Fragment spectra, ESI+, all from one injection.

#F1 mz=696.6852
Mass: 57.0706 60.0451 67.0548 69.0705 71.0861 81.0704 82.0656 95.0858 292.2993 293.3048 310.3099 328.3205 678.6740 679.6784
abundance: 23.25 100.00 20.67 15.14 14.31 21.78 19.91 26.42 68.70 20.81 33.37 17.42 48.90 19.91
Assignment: Ion C44H90NO4+, likely [M+H]+ of C44H89NO4; structure open. Likely class: Sphingolipids. Confidence 0.92. Elutes at 3.8 min.

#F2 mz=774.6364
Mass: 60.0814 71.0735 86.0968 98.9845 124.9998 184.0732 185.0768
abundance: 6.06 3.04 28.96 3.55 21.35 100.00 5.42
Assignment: Level 3: PC O-36:1 | C44H88NO7P | [M+H]+. Elutes at 3.5 min.

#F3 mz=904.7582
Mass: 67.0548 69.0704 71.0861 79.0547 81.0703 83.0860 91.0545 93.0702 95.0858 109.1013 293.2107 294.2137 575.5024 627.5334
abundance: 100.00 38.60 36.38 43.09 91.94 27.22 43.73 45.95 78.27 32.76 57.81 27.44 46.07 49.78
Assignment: Tentative composition C55H102NO8+. Elutes at 4.4 min.

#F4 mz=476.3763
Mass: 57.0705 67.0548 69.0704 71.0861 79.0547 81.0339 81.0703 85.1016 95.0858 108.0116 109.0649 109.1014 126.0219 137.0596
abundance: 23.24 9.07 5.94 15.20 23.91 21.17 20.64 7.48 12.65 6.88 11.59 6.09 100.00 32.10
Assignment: Ion C26H54NO4S+, likely [M+H]+ of C26H53NO4S; structure open. Likely class: Fatty Acyls. Confidence 0.99. Elutes at 3.3 min.
Chance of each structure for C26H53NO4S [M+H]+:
  N-tetracosanoyl-taurine, CCCCCCCCCCCCCCCCCCCCCCCC(=O)NCCS(=O)(=O)O 0.53
  other 0.47

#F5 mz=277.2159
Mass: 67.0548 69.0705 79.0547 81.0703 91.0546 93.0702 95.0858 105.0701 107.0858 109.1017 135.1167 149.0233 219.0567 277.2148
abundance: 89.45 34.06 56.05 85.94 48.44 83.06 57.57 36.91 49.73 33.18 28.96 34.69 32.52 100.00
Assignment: [M+H]+ of C18H28O2. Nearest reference: FA 18:4; the fit is partial. (fatty acid). Elutes at 5.1 min.

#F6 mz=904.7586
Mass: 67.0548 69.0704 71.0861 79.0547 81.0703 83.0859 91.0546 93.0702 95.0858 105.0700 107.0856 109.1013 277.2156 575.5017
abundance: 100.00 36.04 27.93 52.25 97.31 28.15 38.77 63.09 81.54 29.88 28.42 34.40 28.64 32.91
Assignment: Tentative composition C55H102NO8+. Elutes at 4.8 min.

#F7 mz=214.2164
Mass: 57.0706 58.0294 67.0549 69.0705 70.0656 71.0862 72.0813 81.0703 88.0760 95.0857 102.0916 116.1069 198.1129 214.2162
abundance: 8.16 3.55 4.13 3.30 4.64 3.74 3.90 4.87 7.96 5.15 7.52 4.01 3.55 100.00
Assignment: The ion is C13H28NO+. Confidence 1.00. Elutes at 3.0 min.

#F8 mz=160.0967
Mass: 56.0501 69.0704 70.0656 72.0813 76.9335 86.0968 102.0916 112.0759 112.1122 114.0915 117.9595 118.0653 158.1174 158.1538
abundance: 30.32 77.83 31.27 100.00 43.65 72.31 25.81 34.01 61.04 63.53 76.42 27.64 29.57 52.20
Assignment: Ion C7H14NO3+, likely [M+H]+ of C7H13NO3; structure open. Confidence 0.95. Elutes at 3.0 min.

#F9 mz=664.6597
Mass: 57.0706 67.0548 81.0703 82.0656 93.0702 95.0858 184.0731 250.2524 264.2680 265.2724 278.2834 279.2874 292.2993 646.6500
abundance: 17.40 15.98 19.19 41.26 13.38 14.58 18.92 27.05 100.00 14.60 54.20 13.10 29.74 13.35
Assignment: Level 3: Cer 43:1;O2 | C43H85NO3 | [M+H]+. Sum composition; the individual chains are not resolved. Elutes at 4.4 min.

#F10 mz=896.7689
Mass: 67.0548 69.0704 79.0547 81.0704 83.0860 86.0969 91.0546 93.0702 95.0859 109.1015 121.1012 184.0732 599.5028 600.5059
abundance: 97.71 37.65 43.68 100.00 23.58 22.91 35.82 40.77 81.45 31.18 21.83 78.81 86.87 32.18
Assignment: Level 4: C57H102NO6+. Elutes at 4.1 min.

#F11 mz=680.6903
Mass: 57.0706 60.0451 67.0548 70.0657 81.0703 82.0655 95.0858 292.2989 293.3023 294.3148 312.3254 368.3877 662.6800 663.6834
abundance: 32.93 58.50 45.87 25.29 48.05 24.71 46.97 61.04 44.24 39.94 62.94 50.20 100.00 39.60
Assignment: Ion C44H90NO3+, likely [M+H]+ of C44H89NO3; structure open. Likely class: Sphingolipids. Confidence 0.98. Elutes at 5.2 min.

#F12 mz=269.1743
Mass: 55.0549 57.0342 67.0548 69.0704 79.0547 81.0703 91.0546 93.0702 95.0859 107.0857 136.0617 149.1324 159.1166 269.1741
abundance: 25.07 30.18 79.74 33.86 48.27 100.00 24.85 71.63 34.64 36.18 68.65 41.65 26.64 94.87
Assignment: The ion is C15H25O4+. Confidence 1.00. Elutes at 2.9 min.

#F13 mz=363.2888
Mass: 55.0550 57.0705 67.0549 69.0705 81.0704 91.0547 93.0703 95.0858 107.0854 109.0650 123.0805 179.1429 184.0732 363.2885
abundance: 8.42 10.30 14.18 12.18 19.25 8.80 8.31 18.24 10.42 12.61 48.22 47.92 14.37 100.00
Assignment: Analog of 5-(1,2,4a,5-tetramethyl-7-oxo-3,4,8,8a-tetrahydro-2H-naphthalen-1-yl)-3-methylpentanoic acid (CC1=CC(=O)CC2C1(C)CCC(C)C2(C)CCC(C)CC(=O)O); mass difference +42.0470, +C3H6. 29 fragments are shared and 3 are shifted. Ion C23H39O3+, neutral C23H38O3. The link is tentative. Elutes at 3.3 min.

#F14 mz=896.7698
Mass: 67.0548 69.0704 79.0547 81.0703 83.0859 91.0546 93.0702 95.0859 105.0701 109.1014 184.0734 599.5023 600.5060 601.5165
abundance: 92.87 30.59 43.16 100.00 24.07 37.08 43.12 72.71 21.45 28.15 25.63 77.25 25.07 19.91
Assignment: triacylglycerol; TG 54:6; C57H98O6; [M+NH4]+. Elutes at 5.4 min.

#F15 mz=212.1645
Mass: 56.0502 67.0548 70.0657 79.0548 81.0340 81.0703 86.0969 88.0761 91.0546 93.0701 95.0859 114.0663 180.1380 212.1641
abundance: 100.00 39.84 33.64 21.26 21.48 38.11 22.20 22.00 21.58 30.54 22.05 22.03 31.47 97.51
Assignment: The ion is C12H22NO2+. Confidence 0.99. Elutes at 3.2 min.

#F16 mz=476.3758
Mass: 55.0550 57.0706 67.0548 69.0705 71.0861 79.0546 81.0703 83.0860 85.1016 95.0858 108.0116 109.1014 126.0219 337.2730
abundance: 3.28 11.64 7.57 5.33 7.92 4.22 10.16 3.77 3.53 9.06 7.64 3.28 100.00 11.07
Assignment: Ion C26H54NO4S+, likely [M+H]+ of C26H53NO4S; structure open. Likely class: Fatty Acyls. Confidence 0.99. Elutes at 3.0 min.
Chance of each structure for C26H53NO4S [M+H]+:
  N-tetracosanoyl-taurine, CCCCCCCCCCCCCCCCCCCCCCCC(=O)NCCS(=O)(=O)O 0.54
  other 0.46

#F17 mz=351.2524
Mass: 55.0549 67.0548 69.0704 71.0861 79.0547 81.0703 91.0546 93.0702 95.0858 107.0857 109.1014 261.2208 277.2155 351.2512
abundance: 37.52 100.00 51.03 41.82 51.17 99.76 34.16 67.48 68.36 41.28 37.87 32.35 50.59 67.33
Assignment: [M+H]+ of C21H34O4. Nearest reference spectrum 10-Gingerol, C(CCCCC)CCCC(O)CC(=O)CCc1ccc(O)c(OC)c1; the fit is partial, so an isomer is as likely. Branching and double-bond position are not determined by this spectrum. (Benzenoids / Phenols). Elutes at 3.0 min.

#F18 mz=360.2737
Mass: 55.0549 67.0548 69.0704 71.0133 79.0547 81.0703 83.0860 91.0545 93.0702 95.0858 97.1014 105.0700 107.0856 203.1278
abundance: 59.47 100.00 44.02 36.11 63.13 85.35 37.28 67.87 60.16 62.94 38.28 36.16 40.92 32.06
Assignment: Ion C19H38NO5+, likely [M+NH4]+ of C19H34O5; structure open. Confidence 0.82. Elutes at 3.1 min.

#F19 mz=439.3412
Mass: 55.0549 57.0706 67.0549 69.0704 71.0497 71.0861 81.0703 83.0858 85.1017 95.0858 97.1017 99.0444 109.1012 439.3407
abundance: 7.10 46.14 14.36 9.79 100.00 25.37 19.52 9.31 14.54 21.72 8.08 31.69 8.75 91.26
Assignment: The ion is C26H47O5+. Confidence 0.97. Elutes at 3.4 min.

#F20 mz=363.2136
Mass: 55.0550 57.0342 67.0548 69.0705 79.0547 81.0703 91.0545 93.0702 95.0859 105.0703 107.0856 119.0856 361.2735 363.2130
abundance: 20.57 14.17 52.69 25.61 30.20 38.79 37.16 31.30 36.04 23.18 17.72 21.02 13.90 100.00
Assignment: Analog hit: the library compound | CC(=O)OC1C(O)C(C)(O)C(C=CC(=O)O)C2(C)CCCC(C)(C)C12 | [M+Na]+ | delta -13.9793 | +H2 -O. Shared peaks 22, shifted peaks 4. Formula C19H32O5, [M+Na]+. The scaffold is a hypothesis. Elutes at 3.0 min.

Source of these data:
Mass spectrometer: Q Exactive Plus
Method: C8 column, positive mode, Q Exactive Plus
Run type: blank
Study: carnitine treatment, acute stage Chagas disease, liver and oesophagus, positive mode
